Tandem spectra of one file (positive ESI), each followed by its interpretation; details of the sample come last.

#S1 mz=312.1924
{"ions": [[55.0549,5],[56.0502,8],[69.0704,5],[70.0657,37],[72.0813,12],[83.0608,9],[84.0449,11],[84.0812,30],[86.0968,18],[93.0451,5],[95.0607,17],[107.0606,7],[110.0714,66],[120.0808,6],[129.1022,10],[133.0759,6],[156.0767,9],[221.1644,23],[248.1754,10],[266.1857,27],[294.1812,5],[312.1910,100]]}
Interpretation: Ion C15H26N3O4+; neutral C15H25N3O4, RDBE 5; structure open. RT 2.1 min.

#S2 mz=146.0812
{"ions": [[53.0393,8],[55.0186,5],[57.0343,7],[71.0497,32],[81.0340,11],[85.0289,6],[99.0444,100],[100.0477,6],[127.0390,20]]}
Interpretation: Fragment formulas: 99.0444 C5H7O2+, 81.0340 C5H5O+, 71.0497 C4H7O+. Ion formula C6H12NO3+; adduct and structure open. Estimated probability 0.94. RT 1.8 min.

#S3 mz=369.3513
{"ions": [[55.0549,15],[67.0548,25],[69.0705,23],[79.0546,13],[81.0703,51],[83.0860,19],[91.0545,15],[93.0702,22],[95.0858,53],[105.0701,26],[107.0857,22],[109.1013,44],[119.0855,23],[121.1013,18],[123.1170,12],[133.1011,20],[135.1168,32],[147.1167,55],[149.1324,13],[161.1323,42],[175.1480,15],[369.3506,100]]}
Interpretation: Fragment formulas: 147.1167 C11H15+, 95.0858 C7H11+, 81.0703 C6H9+. Ion formula C27H45+; adduct and structure open. Class: Steroids and steroid derivatives. Estimated probability 1.00. RT 1.8 min.

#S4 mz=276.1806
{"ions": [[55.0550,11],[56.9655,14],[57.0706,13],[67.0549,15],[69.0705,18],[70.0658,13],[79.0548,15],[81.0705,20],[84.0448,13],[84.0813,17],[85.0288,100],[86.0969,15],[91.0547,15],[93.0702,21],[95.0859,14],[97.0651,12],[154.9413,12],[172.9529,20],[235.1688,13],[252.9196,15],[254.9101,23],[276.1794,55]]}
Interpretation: acylcarnitine; CAR 6:0;O; C13H25NO5; [M+H]+. RT 1.8 min.

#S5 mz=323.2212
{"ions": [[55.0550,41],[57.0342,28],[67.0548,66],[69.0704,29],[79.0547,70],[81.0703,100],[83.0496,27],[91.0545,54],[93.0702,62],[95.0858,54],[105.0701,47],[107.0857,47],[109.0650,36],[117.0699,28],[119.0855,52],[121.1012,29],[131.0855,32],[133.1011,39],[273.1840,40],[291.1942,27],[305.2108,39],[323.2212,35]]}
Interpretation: Ion formula C19H31O4+; adduct and structure open. Estimated probability 1.00. RT 2.7 min.

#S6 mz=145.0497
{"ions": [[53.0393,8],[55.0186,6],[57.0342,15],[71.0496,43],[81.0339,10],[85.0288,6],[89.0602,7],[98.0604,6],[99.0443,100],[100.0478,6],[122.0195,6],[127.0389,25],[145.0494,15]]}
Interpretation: Ion formula C6H9O4+; adduct and structure open. Estimated probability 1.00. RT 2.0 min.

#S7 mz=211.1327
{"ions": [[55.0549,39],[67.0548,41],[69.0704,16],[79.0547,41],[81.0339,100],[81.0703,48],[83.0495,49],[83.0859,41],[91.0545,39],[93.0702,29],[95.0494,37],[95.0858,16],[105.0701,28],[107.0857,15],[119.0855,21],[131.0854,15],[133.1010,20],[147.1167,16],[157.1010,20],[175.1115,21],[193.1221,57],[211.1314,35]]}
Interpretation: Ion formula C12H19O3+; adduct and structure open. Estimated probability 1.00. RT 2.7 min.

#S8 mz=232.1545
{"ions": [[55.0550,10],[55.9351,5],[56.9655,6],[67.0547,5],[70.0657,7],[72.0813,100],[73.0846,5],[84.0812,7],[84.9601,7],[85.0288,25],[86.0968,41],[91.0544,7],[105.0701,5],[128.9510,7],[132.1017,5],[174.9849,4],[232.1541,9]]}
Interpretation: Ion formula C11H22NO4+; adduct and structure open. Class: Fatty Acyls. Estimated probability 1.00. RT 1.8 min.

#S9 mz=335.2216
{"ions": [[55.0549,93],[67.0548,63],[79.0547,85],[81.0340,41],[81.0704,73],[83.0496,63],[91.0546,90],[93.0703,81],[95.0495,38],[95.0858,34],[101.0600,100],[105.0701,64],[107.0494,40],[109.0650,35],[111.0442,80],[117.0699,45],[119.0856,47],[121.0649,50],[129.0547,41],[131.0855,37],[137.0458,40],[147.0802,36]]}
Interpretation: Ion formula C20H31O4+; adduct and structure open. Estimated probability 1.00. RT 2.5 min.
Structure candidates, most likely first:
- PGI2, CCCCCC(O)C=CC1C(O)CC2OC(=CCCCC(=O)O)CC21 as [M+H-H2O]+ 25%
- 6-keto-PGF1a, CCCCCC(O)C=CC1C(O)CC(O)C1CC(=O)CCCCC(=O)O as [M+H-2H2O]+ 8%
- none of these 67%

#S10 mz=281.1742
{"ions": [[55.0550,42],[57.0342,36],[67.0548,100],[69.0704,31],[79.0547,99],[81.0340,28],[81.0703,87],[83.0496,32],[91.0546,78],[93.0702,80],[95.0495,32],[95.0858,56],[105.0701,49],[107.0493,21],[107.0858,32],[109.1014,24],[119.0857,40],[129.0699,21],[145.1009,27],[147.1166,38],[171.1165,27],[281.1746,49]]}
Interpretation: Peaks explained: 79.0547 C6H7+, 67.0548 C5H7+. Ion formula C16H25O4+; adduct and structure open. Estimated probability 1.00. RT 2.7 min.

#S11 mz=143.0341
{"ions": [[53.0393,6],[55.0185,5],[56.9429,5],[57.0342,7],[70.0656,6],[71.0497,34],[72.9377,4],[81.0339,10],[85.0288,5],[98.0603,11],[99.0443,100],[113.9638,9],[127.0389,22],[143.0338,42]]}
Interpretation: Ion formula C6H7O4+; adduct and structure open. Estimated probability 0.98. RT 1.8 min.

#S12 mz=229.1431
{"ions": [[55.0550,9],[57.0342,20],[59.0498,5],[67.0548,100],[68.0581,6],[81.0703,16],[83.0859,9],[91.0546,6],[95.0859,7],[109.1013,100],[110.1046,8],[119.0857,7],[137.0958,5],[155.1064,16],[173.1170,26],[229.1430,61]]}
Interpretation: C12H21O4+; most likely C12H20O4 as [M+H]+. No structure assigned. Estimated probability 0.96. RT 2.6 min.

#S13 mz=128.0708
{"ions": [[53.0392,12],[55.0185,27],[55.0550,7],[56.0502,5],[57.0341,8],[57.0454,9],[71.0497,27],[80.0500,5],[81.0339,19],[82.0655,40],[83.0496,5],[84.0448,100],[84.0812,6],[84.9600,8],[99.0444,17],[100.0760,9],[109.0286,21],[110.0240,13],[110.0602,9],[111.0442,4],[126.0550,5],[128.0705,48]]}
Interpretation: Fragments: 84.0448 C4H6NO+, 82.0655 C5H8N+. Ion formula C6H10NO2+; adduct and structure open. Estimated probability 1.00. RT 1.7 min.

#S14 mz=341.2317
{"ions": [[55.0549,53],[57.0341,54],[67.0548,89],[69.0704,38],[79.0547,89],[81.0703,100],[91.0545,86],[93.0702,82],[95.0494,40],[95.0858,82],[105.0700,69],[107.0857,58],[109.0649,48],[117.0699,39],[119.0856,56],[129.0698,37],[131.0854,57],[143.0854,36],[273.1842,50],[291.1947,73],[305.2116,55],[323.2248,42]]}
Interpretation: Ion formula C19H33O5+; adduct and structure open. Estimated probability 0.99. RT 2.7 min.

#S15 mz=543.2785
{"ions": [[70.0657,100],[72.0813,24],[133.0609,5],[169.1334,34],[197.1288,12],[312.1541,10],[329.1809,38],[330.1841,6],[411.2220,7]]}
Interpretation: C23H39N6O9+; most likely C23H38N6O9 as [M+H]+. No structure assigned. Class: Polypeptides. Estimated probability 0.99. RT 1.7 min.
Structure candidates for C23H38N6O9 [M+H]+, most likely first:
- CC(C)C(N)C(=O)NC(CC(=O)O)C(=O)N1CCCC1C(=O)NC(C(=O)NC(CC(N)=O)C(=O)O)C(C)C (in silico) 20%
- none of these 80%

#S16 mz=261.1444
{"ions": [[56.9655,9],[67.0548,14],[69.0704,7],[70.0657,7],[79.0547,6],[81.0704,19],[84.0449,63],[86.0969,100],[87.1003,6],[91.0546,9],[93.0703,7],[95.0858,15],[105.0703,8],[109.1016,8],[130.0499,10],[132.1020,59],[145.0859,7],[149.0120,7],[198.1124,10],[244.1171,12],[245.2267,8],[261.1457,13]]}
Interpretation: Marker ions: 86.0969 leucine/isoleucine immonium. C11H20N2O5, [M+H]+: gamma-Glutamylleucine or an isomer (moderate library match). C(N)(CCC(=O)NC(CC(C)C)C(=O)O)C(=O)O. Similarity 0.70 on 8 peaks. RT 1.8 min.

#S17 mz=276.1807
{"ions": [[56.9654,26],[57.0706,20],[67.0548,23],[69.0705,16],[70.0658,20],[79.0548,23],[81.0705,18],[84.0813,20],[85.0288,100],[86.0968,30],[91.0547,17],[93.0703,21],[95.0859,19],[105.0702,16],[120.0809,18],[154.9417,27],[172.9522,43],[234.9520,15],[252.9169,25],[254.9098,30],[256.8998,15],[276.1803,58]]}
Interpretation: [M+H]+ of CAR 6:0;O, C13H25NO5 (rule-based lipid annotation). The places of the oxygens and of any double bond are not determined. RT 1.7 min.

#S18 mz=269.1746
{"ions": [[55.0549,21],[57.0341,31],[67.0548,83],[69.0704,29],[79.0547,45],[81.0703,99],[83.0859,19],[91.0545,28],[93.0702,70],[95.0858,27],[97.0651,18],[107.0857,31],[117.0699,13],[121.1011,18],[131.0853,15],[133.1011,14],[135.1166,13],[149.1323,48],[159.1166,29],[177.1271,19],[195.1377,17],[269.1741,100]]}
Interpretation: Peaks explained: 93.0702 C7H9+, 81.0703 C6H9+, 67.0548 C5H7+. Ion formula C15H25O4+; adduct and structure open. Estimated probability 1.00. RT 2.6 min.

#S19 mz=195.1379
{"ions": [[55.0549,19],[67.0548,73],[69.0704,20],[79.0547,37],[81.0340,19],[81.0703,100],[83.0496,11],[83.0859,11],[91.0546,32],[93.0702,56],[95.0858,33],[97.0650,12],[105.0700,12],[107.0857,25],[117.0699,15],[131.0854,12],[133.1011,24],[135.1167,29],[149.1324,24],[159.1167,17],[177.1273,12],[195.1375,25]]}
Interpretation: Ion formula C12H19O2+; adduct and structure open. Estimated probability 1.00. RT 2.6 min.

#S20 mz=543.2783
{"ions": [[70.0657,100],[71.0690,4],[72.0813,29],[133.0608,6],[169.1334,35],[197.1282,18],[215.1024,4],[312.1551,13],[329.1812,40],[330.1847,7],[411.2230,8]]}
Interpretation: C23H39N6O9+; most likely C23H38N6O9 as [M+H]+. No structure assigned. Class: Polypeptides. Estimated probability 0.99. RT 1.9 min.
Structure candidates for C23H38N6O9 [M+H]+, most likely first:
- CC(C)C(N)C(=O)NC(CC(=O)O)C(=O)N1CCCC1C(=O)NC(C(=O)NC(CC(N)=O)C(=O)O)C(C)C (in silico) 20%
- none of these 80%

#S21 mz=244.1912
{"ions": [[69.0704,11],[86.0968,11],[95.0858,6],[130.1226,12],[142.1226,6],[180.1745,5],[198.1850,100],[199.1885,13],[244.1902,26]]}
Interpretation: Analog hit: a known compound | CCC=CCCCNC(C(=O)O)C(C)C | [M+H]+ | delta +30.0106 | +CH2O. Formula C13H25NO3, [M+H]+. Treat the relationship as a lead only. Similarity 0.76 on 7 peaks. RT 2.4 min.

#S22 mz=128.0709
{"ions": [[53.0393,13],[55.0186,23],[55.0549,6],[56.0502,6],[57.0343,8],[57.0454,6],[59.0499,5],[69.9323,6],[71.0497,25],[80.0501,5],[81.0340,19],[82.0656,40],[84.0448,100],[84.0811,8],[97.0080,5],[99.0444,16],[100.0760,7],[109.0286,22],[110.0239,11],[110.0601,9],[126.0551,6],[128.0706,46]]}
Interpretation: Ion formula C6H10NO2+; adduct and structure open. Estimated probability 1.00. RT 1.9 min.

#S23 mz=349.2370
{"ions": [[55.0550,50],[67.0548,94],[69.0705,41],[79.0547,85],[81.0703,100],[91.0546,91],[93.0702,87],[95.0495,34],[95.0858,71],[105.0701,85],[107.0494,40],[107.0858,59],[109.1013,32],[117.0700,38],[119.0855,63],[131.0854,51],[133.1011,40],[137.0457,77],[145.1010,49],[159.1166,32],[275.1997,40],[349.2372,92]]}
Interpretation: Ion formula C21H33O4+; adduct and structure open. Estimated probability 1.00. RT 2.5 min.
Structure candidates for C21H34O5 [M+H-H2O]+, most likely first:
- CCC=CCC1C(=O)C=CC1CCCCCCCC(=O)OCC(O)CO 38%
- none of these 62%

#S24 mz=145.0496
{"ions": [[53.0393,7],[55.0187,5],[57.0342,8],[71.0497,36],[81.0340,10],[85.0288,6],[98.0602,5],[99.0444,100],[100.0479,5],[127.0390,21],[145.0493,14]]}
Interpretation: Ion formula C6H9O4+; adduct and structure open. Estimated probability 1.00. RT 1.8 min.

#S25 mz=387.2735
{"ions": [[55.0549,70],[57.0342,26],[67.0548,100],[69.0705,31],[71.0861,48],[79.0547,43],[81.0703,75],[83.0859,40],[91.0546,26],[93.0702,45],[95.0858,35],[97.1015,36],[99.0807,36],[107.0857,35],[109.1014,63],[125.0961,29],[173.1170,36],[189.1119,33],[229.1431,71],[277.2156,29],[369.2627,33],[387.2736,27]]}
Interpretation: Fragments: 81.0703 C6H9+, 67.0548 C5H7+. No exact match. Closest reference: FA 16:1 ([M+H]+ 255.2319), shifted by +132.0423 (+C5H8O4). That gives C21H38O6 ([M+H]+). The link is tentative. RT 2.6 min.

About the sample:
Organism or sample type: Mus musculus
Mass spectrometer: Q Exactive Plus
Study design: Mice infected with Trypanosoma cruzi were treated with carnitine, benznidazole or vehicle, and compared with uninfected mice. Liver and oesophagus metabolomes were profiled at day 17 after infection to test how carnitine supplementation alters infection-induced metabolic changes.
Material: oesophagus
Time: 17 days after infection
Method: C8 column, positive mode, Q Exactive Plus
Health: healthy
Strain: C3H/HeJ
Treatment: uninfected, no treatment
Dataset: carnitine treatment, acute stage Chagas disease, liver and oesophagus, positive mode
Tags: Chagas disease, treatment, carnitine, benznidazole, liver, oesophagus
